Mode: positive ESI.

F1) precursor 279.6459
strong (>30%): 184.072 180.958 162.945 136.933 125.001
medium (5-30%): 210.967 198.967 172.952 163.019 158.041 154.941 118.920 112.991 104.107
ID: Unknown. RT = 8.5 min

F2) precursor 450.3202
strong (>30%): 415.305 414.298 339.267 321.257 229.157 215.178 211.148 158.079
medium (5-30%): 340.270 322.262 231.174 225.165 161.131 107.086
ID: Tentative: glycodeoxycholic acid (C26H43NO5, [M+H]+), CC(CCC(=O)NCC(=O)O)C1CCC2C3CCC4CC(O)CCC4(C)C3CC(O)C12C, or a close isomer. Belongs to Steroids and steroid derivatives. RT = 7.1 min

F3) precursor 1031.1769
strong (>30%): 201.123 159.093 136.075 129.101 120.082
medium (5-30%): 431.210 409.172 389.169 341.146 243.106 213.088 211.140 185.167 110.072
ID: Unknown. RT = 7.7 min

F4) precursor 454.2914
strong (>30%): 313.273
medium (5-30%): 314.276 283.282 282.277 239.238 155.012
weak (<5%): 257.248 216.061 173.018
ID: [M+H]+ of LPE 16:0, C21H44NO7P (rule-based lipid annotation). RT = 8.6 min

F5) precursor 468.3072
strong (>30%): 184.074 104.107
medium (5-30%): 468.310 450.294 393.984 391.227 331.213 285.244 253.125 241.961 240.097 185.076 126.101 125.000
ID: Lipid: LPC 14:0 (C22H46NO7P, [M+H]+). RT = 7.9 min

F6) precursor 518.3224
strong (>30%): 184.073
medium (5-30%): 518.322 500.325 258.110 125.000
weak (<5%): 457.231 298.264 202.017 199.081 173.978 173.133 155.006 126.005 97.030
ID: Level 3: LPC 18:3 | C26H48NO7P | [M+H]+. RT = 8.1 min

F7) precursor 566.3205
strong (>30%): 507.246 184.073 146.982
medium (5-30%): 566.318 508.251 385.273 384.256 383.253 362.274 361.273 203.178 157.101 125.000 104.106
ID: Composition C28H50NNaO7P+; not identified further. Class: Glycerophospholipids. Confidence 1.00. RT = 8.4 min

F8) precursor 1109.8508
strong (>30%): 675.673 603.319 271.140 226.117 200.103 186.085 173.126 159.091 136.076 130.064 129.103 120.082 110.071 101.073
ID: Not annotated. RT = 7.6 min

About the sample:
Sample origin: Homo sapiens
MS platform: maXis
Material: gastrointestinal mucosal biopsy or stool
Method: aqueous extract, maXis
Data set: Human dataset
